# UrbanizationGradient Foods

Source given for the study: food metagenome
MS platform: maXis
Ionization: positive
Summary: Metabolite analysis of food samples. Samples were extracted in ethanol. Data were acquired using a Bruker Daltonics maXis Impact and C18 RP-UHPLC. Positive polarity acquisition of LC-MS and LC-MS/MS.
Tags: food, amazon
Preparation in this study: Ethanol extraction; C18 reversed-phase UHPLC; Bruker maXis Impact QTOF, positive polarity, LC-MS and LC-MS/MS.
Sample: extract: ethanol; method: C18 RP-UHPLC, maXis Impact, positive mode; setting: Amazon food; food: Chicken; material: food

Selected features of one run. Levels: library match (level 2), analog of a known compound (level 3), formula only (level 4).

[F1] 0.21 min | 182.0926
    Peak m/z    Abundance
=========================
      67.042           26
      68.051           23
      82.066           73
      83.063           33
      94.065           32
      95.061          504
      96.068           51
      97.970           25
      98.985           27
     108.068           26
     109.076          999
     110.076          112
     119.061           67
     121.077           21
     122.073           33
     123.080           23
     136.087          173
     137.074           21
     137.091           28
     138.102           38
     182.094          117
Likely formula C8H11N3O2 ([M+H]+, ion C8H12N3O2+).
Possible structures for C8H11N3O2 [M+H]+ (probability): CC1NC(C(=O)O)Cc2[nH]cnc21 0.36 | CC1(C(=O)O)Cc2nc[nH]c2CN1 0.10 | CC1(C(=O)O)NCCc2[nH]cnc21 0.04 | Cn1cnc2c1CC(C(=O)O)NC2 0.03 | other 0.47
Peaks: 182.094 = C8H12N3O2+ precursor | 136.087 = C7H10N3+ (loss of CH2O2) | 119.061 = C7H7N2+ (loss of CH5NO2) | 109.076 = C6H9N2+ (loss of C2H3NO2) | 95.061 = C5H7N2+ (loss of C3H5NO2) | 82.066 = C5H8N+

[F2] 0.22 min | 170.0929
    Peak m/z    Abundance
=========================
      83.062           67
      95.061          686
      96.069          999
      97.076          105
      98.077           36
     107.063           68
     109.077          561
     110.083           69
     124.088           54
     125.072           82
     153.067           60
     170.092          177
Putatively 3-methylhistidine (C7H11N3O2, [M+H]+): Cn1cncc1CC(N)C(=O)O Could also be 1-Methyl-L-histidine (Cn1cnc(CC(N)C(=O)O)c1).
Peaks: 170.092 = C7H12N3O2+ precursor | 153.067 = C7H9N2O2+ (loss of NH3) | 125.072 = C6H9N2O+ (loss of CH3NO) | 109.077 = C6H9N2+ (loss of CH3NO2) | 97.076 = C5H9N2+ (loss of C2H3NO2) | 95.061 = C5H7N2+ (loss of C2H5NO2)

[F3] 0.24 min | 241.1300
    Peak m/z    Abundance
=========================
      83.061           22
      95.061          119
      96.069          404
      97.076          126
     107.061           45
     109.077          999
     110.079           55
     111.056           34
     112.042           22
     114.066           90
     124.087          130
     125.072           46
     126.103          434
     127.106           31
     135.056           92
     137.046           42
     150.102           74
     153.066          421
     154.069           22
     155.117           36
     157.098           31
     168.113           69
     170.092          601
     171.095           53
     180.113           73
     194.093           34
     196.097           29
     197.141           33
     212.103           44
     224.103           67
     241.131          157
Anserine, C10H16N4O3, [M+H]+, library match (level 2). SMILES Cn1cncc1CC(N=C(O)CCN)C(=O)O.
Peaks: 241.131 = C10H17N4O3+ precursor | 224.103 = C10H14N3O3+ (loss of NH3) | 212.103 = C9H14N3O3+ (loss of CH3N) | 197.141 = C9H17N4O+ (loss of CO2) | 194.093 = C9H12N3O2+ (loss of CH5NO) | 180.113 = C9H14N3O+ (loss of CH3NO2) | 170.092 = C7H12N3O2+ (loss of C3H5NO) | 168.113 = C8H14N3O+ (loss of C2H3NO2) | 153.066 = C7H9N2O2+ (loss of C3H8N2O) | 135.056 = C7H7N2O+ | 126.103 = C6H12N3+ | 125.072 = C6H9N2O+ | 124.087 = C6H10N3+ | 111.056 = C5H7N2O+ | 109.077 = C6H9N2+ | 107.061 = C6H7N2+ | 97.076 = C5H9N2+ | 95.061 = C5H7N2+ | 83.061 = C4H7N2+

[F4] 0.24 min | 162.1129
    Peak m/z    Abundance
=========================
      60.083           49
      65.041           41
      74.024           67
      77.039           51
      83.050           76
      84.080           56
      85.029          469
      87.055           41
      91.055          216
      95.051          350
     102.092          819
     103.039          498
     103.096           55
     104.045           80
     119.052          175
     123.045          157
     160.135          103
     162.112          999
Composition C7H16NO3+; not identified further.
Peaks: 162.112 = C7H16NO3+ precursor | 103.039 = C4H7O3+ (loss of C3H9N) | 102.092 = C5H12NO+ (loss of C2H4O2) | 91.055 = C7H7+ (loss of H9NO3) | 85.029 = C4H5O2+ (loss of C3H11NO) | 83.050 = C5H7O+ (loss of C2H9NO2) | 77.039 = C6H5+ (loss of CH11NO3) | 74.024 = C2H4NO2+ (loss of C5H12O)

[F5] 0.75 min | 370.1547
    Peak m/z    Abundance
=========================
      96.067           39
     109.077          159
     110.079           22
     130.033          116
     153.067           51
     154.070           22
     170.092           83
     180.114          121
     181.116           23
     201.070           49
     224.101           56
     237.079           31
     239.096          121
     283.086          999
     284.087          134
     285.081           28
Likely formula C15H23N5O4S ([M+H]+, ion C15H24N5O4S+).
Possible structures for C15H23N5O4S [M+H]+ (probability): Cn1cncc1CC(NC(=O)CCNC(=S)N1CCOCC1)C(=O)O (in silico) 0.21 | other 0.79
Peaks: 283.086 = C11H15N4O3S+ (loss of C4H9NO) | 239.096 = C10H15N4OS+ | 201.070 = C8H13N2O2S+ | 180.114 = C9H14N3O+ | 170.092 = C7H12N3O2+ | 153.067 = C7H9N2O2+ | 130.033 = C5H8NOS+ | 109.077 = C6H9N2+

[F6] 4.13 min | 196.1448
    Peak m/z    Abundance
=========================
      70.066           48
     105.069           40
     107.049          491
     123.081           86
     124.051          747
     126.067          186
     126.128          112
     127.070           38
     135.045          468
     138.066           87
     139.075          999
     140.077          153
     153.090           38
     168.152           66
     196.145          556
Likely formula C10H17N3O ([M+H]+, ion C10H18N3O+).
Possible structures for C10H17N3O [M+H]+ (probability): CCCCCC=C1C(=O)NC(=N)N1C (in silico) 0.15 | 4-[[methyl(pentyl)amino]methylidene]-1H-imidazol-5-one, CCCCCN(C)C=C1N=CNC1=O 0.06 | 2-amino-4-methyl-5-(3-methylbutyl)-1H-pyrimidin-6-one, Cc1nc(N)[nH]c(=O)c1CCC(C)C 0.04 | other 0.75
Peaks: 196.145 = C10H18N3O+ precursor | 139.075 = C6H9N3O+• | 138.066 = C6H8N3O+ (loss of C4H10) | 126.128 = C8H16N+ (loss of C2H2N2O) | 126.067 = C5H8N3O+ (loss of C5H10) | 124.051 = C5H6N3O+ (loss of C5H12) | 107.049 = C7H7O+ (loss of C3H11N3) | 70.066 = C4H8N+

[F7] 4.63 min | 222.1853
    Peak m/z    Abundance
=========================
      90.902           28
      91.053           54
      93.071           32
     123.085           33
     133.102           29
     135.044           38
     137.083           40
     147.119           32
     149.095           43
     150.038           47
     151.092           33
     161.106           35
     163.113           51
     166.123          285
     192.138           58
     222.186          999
Composition C14H24NO+; not identified further.
Peaks: 222.186 = C14H24NO+ precursor | 192.138 = C12H18NO+ (loss of C2H6) | 166.123 = C10H16NO+ (loss of C4H8) | 137.083 = C8H11NO+• | 133.102 = C10H13+ (loss of C4H11NO)

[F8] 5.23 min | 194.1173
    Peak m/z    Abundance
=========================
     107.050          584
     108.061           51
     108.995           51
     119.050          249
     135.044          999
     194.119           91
Composition C11H16NO2+; not identified further.
Peaks: 194.119 = C11H16NO2+ precursor | 135.044 = C8H7O2+ (loss of C3H9N) | 119.050 = C8H7O+ (loss of C3H9NO) | 107.050 = C7H7O+ (loss of C4H9NO)

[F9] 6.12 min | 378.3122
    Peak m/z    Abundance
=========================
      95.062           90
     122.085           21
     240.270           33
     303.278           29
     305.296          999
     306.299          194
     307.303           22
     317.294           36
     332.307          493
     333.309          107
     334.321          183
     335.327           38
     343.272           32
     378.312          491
Likely formula C22H39N3O2 ([M+H]+, ion C22H40N3O2+).
Possible structures for C22H39N3O2 [M+H]+ (probability): CCCCCCCCCCCCCCCC1NC(C(=O)O)Cc2[nH]cnc21 (in silico) 0.19 | other 0.81
Peaks: 378.312 = C22H40N3O2+ precursor | 334.321 = C21H40N3+ (loss of CO2) | 332.307 = C21H38N3+ (loss of CH2O2) | 305.296 = C20H37N2+ (loss of C2H3NO2) | 95.062 = C5H7N2+

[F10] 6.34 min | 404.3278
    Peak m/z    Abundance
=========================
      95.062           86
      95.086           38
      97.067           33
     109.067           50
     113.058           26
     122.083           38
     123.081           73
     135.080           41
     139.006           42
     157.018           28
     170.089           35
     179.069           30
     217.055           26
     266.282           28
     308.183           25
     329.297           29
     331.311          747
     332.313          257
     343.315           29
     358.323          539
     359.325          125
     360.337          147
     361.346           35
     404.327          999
Likely formula C24H41N3O2 ([M+H]+, ion C24H42N3O2+). Likely class: Carboxylic acids and derivatives.
Possible structures for C24H41N3O2 [M+H]+ (probability): CCCCCCCCC=CCCCCCCCC1NC(C(=O)O)Cc2[nH]cnc21 (in silico) 0.20 | other 0.80
Peaks: 404.327 = C24H42N3O2+ precursor | 360.337 = C23H42N3+ (loss of CO2) | 358.323 = C23H40N3+ (loss of CH2O2) | 331.311 = C22H39N2+ (loss of C2H3NO2) | 95.086 = C7H11+ | 95.062 = C5H7N2+

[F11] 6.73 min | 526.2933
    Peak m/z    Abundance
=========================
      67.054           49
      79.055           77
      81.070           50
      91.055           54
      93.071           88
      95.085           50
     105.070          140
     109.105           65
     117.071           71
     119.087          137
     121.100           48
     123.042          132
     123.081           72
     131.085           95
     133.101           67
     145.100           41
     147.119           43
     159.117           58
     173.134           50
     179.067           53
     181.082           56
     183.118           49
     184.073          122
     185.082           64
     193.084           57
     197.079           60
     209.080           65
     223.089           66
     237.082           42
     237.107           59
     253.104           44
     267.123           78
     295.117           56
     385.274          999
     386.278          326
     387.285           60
Composition C27H45NO7P+; not identified further.
Peaks: 385.274 = C25H37O3+ | 185.082 = C9H13O4+ | 184.073 = C5H15NO4P+ | 183.118 = C14H15+ | 173.134 = C13H17+ | 159.117 = C12H15+ | 133.101 = C10H13+ | 131.085 = C10H11+ | 117.071 = C9H9+ | 105.070 = C8H9+ | 93.071 = C7H9+ | 91.055 = C7H7+ | 81.070 = C6H9+ | 79.055 = C6H7+ | 67.054 = C5H7+

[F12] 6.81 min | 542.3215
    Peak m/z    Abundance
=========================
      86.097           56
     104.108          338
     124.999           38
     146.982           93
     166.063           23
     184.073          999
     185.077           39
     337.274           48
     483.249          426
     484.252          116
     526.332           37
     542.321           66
Composition C26H50NNaO7P+; not identified further.
Peaks: 542.321 = C26H50NNaO7P+ precursor | 483.249 = C23H41NaO7P+ (loss of C3H9N) | 146.982 = C2H5NaO4P+ | 104.108 = C5H14NO+ | 86.097 = C5H12N+

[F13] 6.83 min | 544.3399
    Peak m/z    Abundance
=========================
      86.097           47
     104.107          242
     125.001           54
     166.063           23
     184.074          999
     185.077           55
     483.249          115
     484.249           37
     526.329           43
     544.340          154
Fragments are those of a lysophosphatidylcholine. Mass fits LPC 20:4, C28H50NO7P, as [M+H]+. The chain is known only by its carbons and double bonds.
Peaks: 544.340 = C28H51NO7P+ precursor | 526.329 = C28H49NO6P+ (loss of H2O) | 184.074 = C5H15NO4P+ | 125.001 = C2H6O4P+ | 104.107 = C5H14NO+ | 86.097 = C5H12N+

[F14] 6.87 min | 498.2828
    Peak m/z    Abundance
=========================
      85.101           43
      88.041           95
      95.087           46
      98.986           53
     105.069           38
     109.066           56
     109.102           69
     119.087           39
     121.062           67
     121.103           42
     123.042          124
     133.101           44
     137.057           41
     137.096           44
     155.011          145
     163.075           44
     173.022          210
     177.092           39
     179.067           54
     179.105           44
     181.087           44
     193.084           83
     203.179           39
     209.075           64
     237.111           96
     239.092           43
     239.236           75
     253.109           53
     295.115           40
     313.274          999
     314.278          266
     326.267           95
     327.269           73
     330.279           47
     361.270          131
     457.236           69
Composition C22H45NO9P+; not identified further. Likely class: Glycerophospholipids.
Peaks: 313.274 = C19H37O3+ | 239.092 = C12H15O5+ | 181.087 = C10H13O3+ | 173.022 = C3H10O6P+ | 155.011 = C3H8O5P+ | 137.096 = C9H13O+ | 133.101 = C10H13+ | 109.102 = C8H13+ | 109.066 = C7H9O+ | 85.101 = C6H13+

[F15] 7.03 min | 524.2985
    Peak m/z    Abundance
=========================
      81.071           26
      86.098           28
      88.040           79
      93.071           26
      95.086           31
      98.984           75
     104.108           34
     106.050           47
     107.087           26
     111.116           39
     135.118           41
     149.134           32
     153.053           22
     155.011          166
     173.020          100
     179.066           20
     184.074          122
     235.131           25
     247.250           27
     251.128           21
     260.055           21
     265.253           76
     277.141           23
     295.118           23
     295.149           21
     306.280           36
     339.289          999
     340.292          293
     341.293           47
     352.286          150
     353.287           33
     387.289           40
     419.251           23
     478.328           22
[M+H]+ of C24H46NO9P. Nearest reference: LPS 18:1; the fit is partial.
Peaks: 352.286 = C21H38NO3+ | 339.289 = C21H39O3+ | 265.253 = C18H33O+ | 155.011 = C3H8O5P+ | 106.050 = C3H8NO3+ | 98.984 = H4O4P+ | 93.071 = C7H9+ | 88.040 = C3H6NO2+

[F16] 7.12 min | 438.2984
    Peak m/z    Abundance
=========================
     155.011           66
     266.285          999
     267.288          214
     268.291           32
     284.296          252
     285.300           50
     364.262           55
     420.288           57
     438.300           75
Lipid LPE O-16:1 (C21H44NO6P, [M+H]+), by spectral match.
Peaks: 438.300 = C21H45NO6P+ precursor | 420.288 = C21H43NO5P+ (loss of H2O) | 364.262 = C18H39NO4P+ (loss of C3H6O2) | 284.296 = C18H38NO+ | 266.285 = C18H36N+ | 155.011 = C3H8O5P+

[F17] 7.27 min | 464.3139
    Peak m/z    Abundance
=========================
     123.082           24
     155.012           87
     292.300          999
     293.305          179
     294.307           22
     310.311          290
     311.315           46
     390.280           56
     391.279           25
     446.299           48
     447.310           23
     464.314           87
Likely formula C23H46NO6P ([M+H]+, ion C23H47NO6P+). Likely class: Glycerophospholipids.
Possible structures for C23H46NO6P [M+H]+ (probability): CCCCCC=CCC=CCCCCCCCCNCCOP(=O)(O)OCC(O)CO (in silico) 0.14 | other 0.86
Peaks: 464.314 = C23H47NO6P+ precursor | 390.280 = C20H41NO4P+ (loss of C3H6O2) | 310.311 = C20H40NO+ | 292.300 = C20H38N+ | 155.012 = C3H8O5P+

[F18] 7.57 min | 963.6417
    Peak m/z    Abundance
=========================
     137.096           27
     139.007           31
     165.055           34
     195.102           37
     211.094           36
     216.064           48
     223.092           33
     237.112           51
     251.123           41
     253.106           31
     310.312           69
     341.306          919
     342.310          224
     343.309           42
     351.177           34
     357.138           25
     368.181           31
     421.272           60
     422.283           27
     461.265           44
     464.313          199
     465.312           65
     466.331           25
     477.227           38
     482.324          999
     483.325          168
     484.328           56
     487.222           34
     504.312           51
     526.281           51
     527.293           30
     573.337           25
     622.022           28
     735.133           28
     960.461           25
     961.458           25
Composition C46H97N2O14P2+; not identified further.
Peaks: 482.324 = C23H49NO7P+ | 341.306 = C21H41O3+ | 310.312 = C20H40NO+ | 216.064 = C5H15NO6P+
